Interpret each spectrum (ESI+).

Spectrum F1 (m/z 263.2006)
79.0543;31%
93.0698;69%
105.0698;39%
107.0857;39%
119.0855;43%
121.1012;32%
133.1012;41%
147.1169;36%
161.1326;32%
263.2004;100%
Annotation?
Composition C17H27O2+; not identified further. Confidence 1.00. Observed at 5.8 min.
Peak formulas, by exact mass: 79.0543 C6H7+; 93.0698 C7H9+; 105.0698 C8H9+; 107.0857 C8H11+; 119.0855 C9H11+; 121.1012 C9H13+; 133.1012 C10H13+; 147.1169 C11H15+; 161.1326 C12H17+; 263.2004 C17H27O2+ precursor

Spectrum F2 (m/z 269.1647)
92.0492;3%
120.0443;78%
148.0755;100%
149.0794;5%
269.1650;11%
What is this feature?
C17H20N2O, seen as [M+H]+; assigned to 1,3-diethyldiphenylurea, CCN(C(=O)N(CC)c1ccccc1)c1ccccc1. Class: Benzene and substituted derivatives. Confidence 0.94. Observed at 5.9 min.
Candidates for C17H20N2O [M+H]+, with the chance of each: 1,3-diethyldiphenylurea, CCN(C(=O)N(CC)c1ccccc1)c1ccccc1 0.94; none of these 0.06
Peak formulas, by exact mass: 120.0443 C7H6NO+; 148.0755 C9H10NO+; 269.1650 C17H21N2O+ precursor

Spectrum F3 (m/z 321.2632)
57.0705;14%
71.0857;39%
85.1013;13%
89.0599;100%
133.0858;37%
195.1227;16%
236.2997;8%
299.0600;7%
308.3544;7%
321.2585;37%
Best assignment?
Likely formula C17H36O5 ([M+H]+, ion C17H37O5+). Class: Organooxygen compounds. Confidence 0.99. Observed at 5.9 min.
Candidates for C17H36O5 [M+H]+, with the chance of each: 2-[2-[2-(2-nonoxyethoxy)ethoxy]ethoxy]ethanol, CCCCCCCCCOCCOCCOCCOCCO 0.30; 2-[2-[2-[2-(7-methyloctoxy)ethoxy]ethoxy]ethoxy]ethanol, CC(C)CCCCCCOCCOCCOCCOCCO 0.04; none of these 0.66
Peak formulas, by exact mass: 57.0705 C4H9+; 71.0857 C5H11+; 85.1013 C6H13+; 195.1227 C8H19O5+

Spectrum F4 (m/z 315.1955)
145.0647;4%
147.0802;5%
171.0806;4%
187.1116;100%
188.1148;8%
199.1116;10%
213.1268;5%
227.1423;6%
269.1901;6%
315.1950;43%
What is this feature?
1,4a-dimethyl-9-oxo-7-propan-2-yl-3,4,10,10a-tetrahydro-2H-phenanthrene-1-carboxylic acid, C20H26O3, [M+H]+, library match (level 2). SMILES CC(C)c1ccc2c(c1)C(=O)CC1C(C)(C(=O)O)CCCC21C. Class: Prenol lipids. Observed at 6.0 min.
Peak formulas, by exact mass: 145.0647 C10H9O+; 147.0802 C10H11O+; 171.0806 C12H11O+; 187.1116 C13H15O+; 199.1116 C14H15O+; 213.1268 C15H17O+; 227.1423 C16H19O+ (loss of C4H8O2); 269.1901 C19H25O+ (loss of CH2O2); 315.1950 C20H27O3+ precursor

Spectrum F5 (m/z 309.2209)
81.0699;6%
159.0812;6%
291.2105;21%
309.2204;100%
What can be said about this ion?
Composition C22H29O+; not identified further. Confidence 0.91. Observed at 6.6 min.
Candidates for C22H28O [M+H]+, with the chance of each: OC12C3CC4CC5C3CC36CC7CC8C(CC1(C4)C5C83)C(C7)C62 0.07; OC12CC3CC4C1CC15CC6CC7C8CC(C3)(C4C71)C2C5C8C6 0.06; OC12CC34CC5CC6C7CC89CC(CC1C8C63)CC2C9C4C7C5 0.03; none of these 0.84
Peak formulas, by exact mass: 81.0699 C6H9+; 159.0812 C11H11O+; 291.2105 C22H27+ (loss of H2O); 309.2204 C22H29O+ precursor

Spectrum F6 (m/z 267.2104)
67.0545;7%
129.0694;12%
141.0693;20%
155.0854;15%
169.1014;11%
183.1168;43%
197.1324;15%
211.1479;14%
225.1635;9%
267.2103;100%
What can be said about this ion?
Composition C20H27+; not identified further. Confidence 0.97. Observed at 6.6 min.
Candidates for C20H28O [M+H-H2O]+, with the chance of each: Dehydroabietal, CC(C)c1ccc2c(c1)CCC1C(C)(C=O)CCCC21C 0.22; none of these 0.78
Peak formulas, by exact mass: 67.0545 C5H7+; 129.0694 C10H9+; 141.0693 C11H9+; 155.0854 C12H11+; 169.1014 C13H13+ (loss of C7H14); 183.1168 C14H15+ (loss of C6H12); 197.1324 C15H17+ (loss of C5H10); 211.1479 C16H19+ (loss of C4H8); 225.1635 C17H21+ (loss of C3H6); 267.2103 C20H27+ precursor

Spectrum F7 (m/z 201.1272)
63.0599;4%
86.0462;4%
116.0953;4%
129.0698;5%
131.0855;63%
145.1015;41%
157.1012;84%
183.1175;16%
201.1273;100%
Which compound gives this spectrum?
Composition C14H17O+; not identified further. Confidence 1.00. Observed at 6.6 min.
Peak formulas, by exact mass: 129.0698 C10H9+ (loss of C4H8O); 131.0855 C10H11+ (loss of C4H6O); 145.1015 C11H13+ (loss of C3H4O); 157.1012 C12H13+ (loss of C2H4O); 183.1175 C14H15+ (loss of H2O); 201.1273 C14H17O+ precursor

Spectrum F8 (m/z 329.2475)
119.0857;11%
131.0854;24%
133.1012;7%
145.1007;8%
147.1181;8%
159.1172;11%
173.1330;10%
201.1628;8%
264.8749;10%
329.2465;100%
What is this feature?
Composition C22H33O2+; not identified further. Confidence 1.00. Observed at 6.7 min.
Peak formulas, by exact mass: 119.0857 C9H11+; 131.0854 C10H11+; 133.1012 C10H13+; 145.1007 C11H13+; 159.1172 C12H15+; 173.1330 C13H17+; 201.1628 C15H21+; 329.2465 C22H33O2+ precursor

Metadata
Source: Mus musculus
MS platform: Q Exactive
Study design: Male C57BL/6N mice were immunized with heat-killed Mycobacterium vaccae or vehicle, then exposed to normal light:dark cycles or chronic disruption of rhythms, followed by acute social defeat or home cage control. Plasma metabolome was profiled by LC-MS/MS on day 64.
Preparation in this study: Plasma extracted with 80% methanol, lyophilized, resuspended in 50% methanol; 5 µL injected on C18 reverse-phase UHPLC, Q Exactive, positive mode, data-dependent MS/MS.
Time: day 64
Social defeat: yes
Method: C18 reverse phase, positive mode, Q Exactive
Setting: normal light:dark cycle
Treatment: heat-killed Mycobacterium vaccae immunization
Strain: C57BL/6N
Material: blood plasma
Latitude and longitude as deposited: 40.10 N, 107.25 W
Data set: ONR Primary - plasma
